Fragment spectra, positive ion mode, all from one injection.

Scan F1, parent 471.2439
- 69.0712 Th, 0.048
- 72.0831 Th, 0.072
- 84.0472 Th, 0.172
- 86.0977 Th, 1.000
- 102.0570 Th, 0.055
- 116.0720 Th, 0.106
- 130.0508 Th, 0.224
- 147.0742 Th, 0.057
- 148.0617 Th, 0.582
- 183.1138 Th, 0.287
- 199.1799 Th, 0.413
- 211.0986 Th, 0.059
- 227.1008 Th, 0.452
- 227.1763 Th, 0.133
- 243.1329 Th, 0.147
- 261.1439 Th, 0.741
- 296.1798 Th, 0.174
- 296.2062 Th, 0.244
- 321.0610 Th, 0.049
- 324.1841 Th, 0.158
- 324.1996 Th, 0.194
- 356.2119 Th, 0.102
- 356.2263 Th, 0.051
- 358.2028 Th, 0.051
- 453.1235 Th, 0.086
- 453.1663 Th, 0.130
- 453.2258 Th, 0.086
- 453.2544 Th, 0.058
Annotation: Ion formula C21H35N4O8+; adduct and structure open. Class: Polypeptides. Estimated probability 0.97. RT = 8.5 min.
Peaks: 296.2062 C13H30NO6+; 296.1798 C11H26N3O6+; 261.1439 C11H21N2O5+; 243.1329 C11H19N2O4+; 227.1763 C12H23N2O2+; 211.0986 C12H11N4+; 199.1799 C11H23N2O+; 183.1138 C9H15N2O2+; 148.0617 C5H10NO4+; 130.0508 C5H8NO3+; 116.0720 C5H10NO2+; 86.0977 C5H12N+; 69.0712 C5H9+

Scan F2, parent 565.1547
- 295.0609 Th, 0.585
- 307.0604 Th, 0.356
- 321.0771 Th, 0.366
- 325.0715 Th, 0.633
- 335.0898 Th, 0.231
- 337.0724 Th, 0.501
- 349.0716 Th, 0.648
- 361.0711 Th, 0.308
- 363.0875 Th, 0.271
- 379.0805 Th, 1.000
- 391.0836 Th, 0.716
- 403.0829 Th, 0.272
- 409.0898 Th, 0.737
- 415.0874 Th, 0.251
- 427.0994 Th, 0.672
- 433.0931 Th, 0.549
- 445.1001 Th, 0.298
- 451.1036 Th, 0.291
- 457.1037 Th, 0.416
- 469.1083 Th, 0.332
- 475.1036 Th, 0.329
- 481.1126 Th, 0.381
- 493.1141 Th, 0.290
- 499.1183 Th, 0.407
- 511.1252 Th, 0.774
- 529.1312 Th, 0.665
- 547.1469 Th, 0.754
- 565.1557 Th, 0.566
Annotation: C26H28O14, seen as [M+H]+. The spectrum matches Isoschaftoside, O=c1cc(-c2ccc(O)cc2)oc2c(C3OC(CO)C(O)C(O)C3O)c(O)c(C3OCC(O)C(O)C3O)c(O)c12 (MSI level 2). Belongs to Phenylpropanoids and polyketides / Flavonoids. RT = 8.5 min.
Peaks: 565.1557 precursor; 547.1469 C26H27O13+ (loss of H2O); 529.1312 C26H25O12+ (loss of 2 H2O); 511.1252 C26H23O11+ (loss of 3 H2O); 493.1141 C26H21O10+ (loss of H8O4); 481.1126 C25H21O10+ (loss of CH8O4); 475.1036 C26H19O9+ (loss of H10O5); 451.1036 C24H19O9+; 433.0931 C24H17O8+; 427.0994 C22H19O9+; 403.0829 C23H15O7+; 337.0724 C19H13O6+; 335.0898 C20H15O5+; 325.0715 C18H13O6+; 321.0771 C19H13O5+; 307.0604 C18H11O5+; 295.0609 C17H11O5+

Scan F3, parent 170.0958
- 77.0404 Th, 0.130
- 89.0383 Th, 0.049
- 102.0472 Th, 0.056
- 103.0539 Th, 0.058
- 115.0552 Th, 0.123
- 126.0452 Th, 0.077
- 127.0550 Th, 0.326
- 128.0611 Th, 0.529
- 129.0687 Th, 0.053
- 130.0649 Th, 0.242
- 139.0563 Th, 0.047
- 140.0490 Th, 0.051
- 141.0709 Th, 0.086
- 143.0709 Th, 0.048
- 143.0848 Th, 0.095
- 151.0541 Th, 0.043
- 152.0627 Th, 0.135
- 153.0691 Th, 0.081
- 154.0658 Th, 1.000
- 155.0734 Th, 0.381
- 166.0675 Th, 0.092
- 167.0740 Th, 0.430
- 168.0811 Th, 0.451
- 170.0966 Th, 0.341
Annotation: Ion formula C12H12N+; adduct and structure open. Estimated probability 1.00. RT = 8.6 min.
Peaks: 170.0966 precursor; 154.0658 C11H8N+ (loss of CH4); 153.0691 C12H9+ (loss of NH3); 143.0848 C11H11+ (loss of HCN); 141.0709 C11H9+ (loss of CH3N); 140.0490 C10H6N+ (loss of C2H6); 130.0649 C9H8N+ (loss of C3H4); 127.0550 C10H7+ (loss of C2H5N); 115.0552 C9H7+ (loss of C3H5N); 103.0539 C8H7+ (loss of C4H5N); 89.0383 C7H5+ (loss of C5H7N)

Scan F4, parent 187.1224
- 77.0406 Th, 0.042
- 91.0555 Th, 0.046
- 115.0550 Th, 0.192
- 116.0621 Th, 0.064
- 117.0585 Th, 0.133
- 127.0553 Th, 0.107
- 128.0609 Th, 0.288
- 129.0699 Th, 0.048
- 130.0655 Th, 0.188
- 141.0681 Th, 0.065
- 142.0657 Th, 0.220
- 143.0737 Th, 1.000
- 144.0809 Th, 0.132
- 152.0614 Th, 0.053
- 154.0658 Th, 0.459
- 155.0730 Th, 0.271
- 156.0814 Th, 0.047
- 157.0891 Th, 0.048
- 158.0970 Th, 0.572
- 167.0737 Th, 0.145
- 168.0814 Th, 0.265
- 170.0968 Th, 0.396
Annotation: Likely formula C12H14N2 ([M+H]+, ion C12H15N2+). Estimated probability 0.98. RT = 8.6 min.
Peaks: 170.0968 C12H12N+ (loss of NH3); 158.0970 C11H12N+ (loss of CH3N); 156.0814 C11H10N+ (loss of CH5N); 144.0809 C10H10N+ (loss of C2H5N); 142.0657 C10H8N+ (loss of C2H7N); 130.0655 C9H8N+ (loss of C3H7N); 129.0699 C10H9+ (loss of C2H6N2); 127.0553 C10H7+ (loss of C2H8N2); 115.0550 C9H7+ (loss of C3H8N2); 91.0555 C7H7+ (loss of C5H8N2)
Possible structures for C12H14N2 [M+H]+ (probability): Tetrahydroharman, CC1NCCc2c1[nH]c1ccccc21: 0.50; 1-methyl-2,3,4,5-tetrahydro-1H-pyrido[4,3-b]indole, CC1NCCc2[nH]c3ccccc3c21: 0.06; not listed: 0.44

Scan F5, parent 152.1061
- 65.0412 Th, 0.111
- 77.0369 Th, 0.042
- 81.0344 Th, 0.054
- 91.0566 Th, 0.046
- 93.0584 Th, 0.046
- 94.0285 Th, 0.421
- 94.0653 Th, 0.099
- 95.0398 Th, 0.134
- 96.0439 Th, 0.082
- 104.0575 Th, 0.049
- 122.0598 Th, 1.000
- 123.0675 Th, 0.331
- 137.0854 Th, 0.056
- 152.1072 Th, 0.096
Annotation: Likely formula C9H13NO ([M+H]+, ion C9H14NO+). Estimated probability 0.91. RT = 8.7 min.
Peaks: 152.1072 precursor; 122.0598 C7H8NO+ (loss of C2H6); 96.0439 C5H6NO+ (loss of C4H8); 94.0653 C6H8N+ (loss of C3H6O); 94.0285 C5H4NO+ (loss of C4H10); 81.0344 C5H5O+ (loss of C4H9N)
Possible structures for C9H13NO [M+H]+ (probability): 6-butan-2-ylpyridin-3-ol, CCC(C)c1ccc(O)cn1: 0.09; 2-butan-2-ylpyridin-3-ol, CCC(C)c1ncccc1O: 0.03; not listed: 0.88

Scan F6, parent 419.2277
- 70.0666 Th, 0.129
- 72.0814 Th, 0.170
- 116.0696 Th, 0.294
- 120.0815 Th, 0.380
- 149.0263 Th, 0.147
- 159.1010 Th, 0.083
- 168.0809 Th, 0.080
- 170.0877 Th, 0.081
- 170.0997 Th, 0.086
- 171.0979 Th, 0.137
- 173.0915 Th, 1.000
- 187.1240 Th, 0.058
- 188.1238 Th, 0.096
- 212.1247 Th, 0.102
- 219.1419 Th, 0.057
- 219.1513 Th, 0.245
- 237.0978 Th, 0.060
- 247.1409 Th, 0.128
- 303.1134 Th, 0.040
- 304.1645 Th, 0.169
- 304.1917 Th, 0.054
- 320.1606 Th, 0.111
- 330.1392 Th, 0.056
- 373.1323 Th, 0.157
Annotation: Likely formula C21H30N4O5 ([M+H]+, ion C21H31N4O5+). Estimated probability 0.91. RT = 8.7 min.
Peaks: 320.1606 C16H22N3O4+ (loss of C5H9NO); 304.1917 C18H26NO3+; 304.1645 C16H22N3O3+; 247.1409 C9H19N4O4+; 237.0978 C10H13N4O3+; 212.1247 C6H18N3O5+; 187.1240 C12H15N2+; 173.0915 C7H13N2O3+; 168.0809 C12H10N+; 159.1010 C8H15O3+; 120.0815 C8H10N+; 72.0814 C4H10N+
Possible structures for C21H30N4O5 [M+H]+ (probability): CC(C)C(NC(=O)C(N)Cc1ccccc1)C(=O)N1CCCC1C(=O)NCC(=O)O (in silico): 0.14; not listed: 0.86

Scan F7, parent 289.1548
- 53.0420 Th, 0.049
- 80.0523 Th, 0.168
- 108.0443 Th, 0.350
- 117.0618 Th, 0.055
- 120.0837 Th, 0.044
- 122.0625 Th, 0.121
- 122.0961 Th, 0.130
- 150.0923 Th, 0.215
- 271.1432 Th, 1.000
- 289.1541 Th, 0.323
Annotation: Ion formula probably C16H21N2O3+. Estimated probability 0.65. RT = 8.8 min.
Peaks: 289.1541 precursor; 271.1432 C16H19N2O2+ (loss of H2O); 150.0923 C9H12NO+; 122.0961 C8H12N+; 108.0443 C6H6NO+

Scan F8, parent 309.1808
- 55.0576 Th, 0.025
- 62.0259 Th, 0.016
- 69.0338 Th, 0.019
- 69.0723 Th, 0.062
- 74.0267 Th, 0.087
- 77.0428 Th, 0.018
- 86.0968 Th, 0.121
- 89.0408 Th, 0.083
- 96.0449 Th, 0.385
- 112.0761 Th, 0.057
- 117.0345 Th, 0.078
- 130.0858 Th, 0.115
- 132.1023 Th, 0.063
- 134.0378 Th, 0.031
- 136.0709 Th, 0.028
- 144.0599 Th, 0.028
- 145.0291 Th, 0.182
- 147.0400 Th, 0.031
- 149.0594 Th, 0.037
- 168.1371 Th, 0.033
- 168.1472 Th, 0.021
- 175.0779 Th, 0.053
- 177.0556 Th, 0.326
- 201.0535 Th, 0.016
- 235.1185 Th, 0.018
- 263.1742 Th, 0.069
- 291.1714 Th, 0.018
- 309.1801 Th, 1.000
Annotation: Likely formula C16H24N2O4 ([M+H]+, ion C16H25N2O4+). Estimated probability 0.74. RT = 8.8 min.
Peaks: 309.1801 precursor; 291.1714 C16H23N2O3+ (loss of H2O); 263.1742 C15H23N2O2+ (loss of CH2O2); 177.0556 C10H9O3+; 168.1371 C10H18NO+; 149.0594 C9H9O2+; 147.0400 C4H7N2O4+; 145.0291 C9H5O2+; 132.1023 C6H14NO2+; 130.0858 C6H12NO2+; 117.0345 C8H5O+; 112.0761 C6H10NO+; 96.0449 C5H6NO+; 86.0968 C5H12N+; 69.0338 C4H5O+

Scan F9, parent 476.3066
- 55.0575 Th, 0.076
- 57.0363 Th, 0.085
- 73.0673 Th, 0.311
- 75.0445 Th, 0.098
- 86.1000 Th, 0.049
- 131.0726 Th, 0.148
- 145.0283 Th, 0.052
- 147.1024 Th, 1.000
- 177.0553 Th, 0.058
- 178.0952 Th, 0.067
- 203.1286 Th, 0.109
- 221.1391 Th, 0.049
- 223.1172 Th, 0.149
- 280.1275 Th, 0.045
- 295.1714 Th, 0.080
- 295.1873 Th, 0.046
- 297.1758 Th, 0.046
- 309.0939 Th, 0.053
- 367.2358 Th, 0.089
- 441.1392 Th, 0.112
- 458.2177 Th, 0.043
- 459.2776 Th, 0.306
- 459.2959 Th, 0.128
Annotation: Likely formula C20H42O11 ([M+NH4]+, ion C20H46NO11+). Class: Glycerolipids. Estimated probability 0.95. RT = 8.8 min.
Peaks: 459.2776 C20H43O11+ (loss of NH3); 367.2358 C17H35O8+; 223.1172 C9H19O6+; 221.1391 C10H21O5+; 203.1286 C10H19O4+; 177.0553 C10H9O3+; 147.1024 C7H15O3+; 145.0283 C9H5O2+; 75.0445 C3H7O2+

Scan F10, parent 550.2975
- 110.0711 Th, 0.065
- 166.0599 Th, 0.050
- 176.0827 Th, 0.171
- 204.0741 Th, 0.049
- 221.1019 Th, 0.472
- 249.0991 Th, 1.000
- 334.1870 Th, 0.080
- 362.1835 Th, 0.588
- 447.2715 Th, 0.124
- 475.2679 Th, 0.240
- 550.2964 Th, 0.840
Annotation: Likely formula C25H39N7O7 ([M+H]+, ion C25H40N7O7+). Class: Polypeptides. Estimated probability 0.97. RT = 8.8 min.
Peaks: 550.2964 precursor; 475.2679 C23H35N6O5+ (loss of C2H5NO2); 447.2715 C22H35N6O4+; 362.1835 C17H24N5O4+; 176.0827 C9H10N3O+; 110.0711 C5H8N3+

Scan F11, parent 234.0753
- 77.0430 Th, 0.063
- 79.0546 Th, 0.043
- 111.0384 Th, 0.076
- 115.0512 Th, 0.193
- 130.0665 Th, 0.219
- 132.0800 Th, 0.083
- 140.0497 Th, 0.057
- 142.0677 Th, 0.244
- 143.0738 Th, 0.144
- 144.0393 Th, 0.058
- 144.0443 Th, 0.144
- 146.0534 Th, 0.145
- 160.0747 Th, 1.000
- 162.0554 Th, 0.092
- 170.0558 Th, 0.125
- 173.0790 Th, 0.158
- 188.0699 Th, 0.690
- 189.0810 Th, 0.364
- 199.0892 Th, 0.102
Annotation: Ion formula C12H12NO4+; adduct and structure open. Estimated probability 0.91. RT = 8.8 min.
Peaks: 188.0699 C11H10NO2+ (loss of CH2O2); 162.0554 C9H8NO2+ (loss of C3H4O2); 160.0747 C10H10NO+ (loss of C2H2O3); 144.0443 C9H6NO+ (loss of C3H6O3); 140.0497 C10H6N+ (loss of C2H6O4); 132.0800 C9H10N+; 130.0665 C9H8N+; 79.0546 C6H7+
Possible structures for C12H11NO4 [M+H]+ (probability): 2-[2-(carboxymethyl)-1H-indol-3-yl]acetic acid, O=C(O)Cc1[nH]c2ccccc2c1CC(=O)O: 0.09; Cc1cc2[nH]c(C(=O)O)c(O)c(=O)c2cc1C: 0.06; 2-(2-hydroxy-1-methyl-4-oxoquinolin-3-yl)acetic acid, Cn1c(O)c(CC(=O)O)c(=O)c2ccccc21: 0.05; not listed: 0.80

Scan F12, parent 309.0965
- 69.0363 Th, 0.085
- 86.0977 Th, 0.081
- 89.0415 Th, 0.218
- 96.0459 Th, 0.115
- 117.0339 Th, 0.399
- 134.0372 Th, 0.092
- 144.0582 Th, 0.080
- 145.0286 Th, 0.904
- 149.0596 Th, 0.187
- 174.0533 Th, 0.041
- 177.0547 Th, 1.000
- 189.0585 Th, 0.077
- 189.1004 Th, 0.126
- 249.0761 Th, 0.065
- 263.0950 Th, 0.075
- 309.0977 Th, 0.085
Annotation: Ion formula C15H17O7+; adduct and structure open. Estimated probability 0.98. RT = 8.8 min.
Peaks: 309.0977 precursor; 249.0761 C13H13O5+ (loss of C2H4O2); 177.0547 C10H9O3+; 149.0596 C9H9O2+; 145.0286 C9H5O2+; 117.0339 C8H5O+

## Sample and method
Source given for the study: vinegar
Acquired on: Agilent 5977B,  TripleTOF5600
Material: commercial vinegar
Data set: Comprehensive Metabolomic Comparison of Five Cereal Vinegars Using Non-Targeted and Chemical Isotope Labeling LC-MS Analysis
Tags: GC-MS, LC-MS
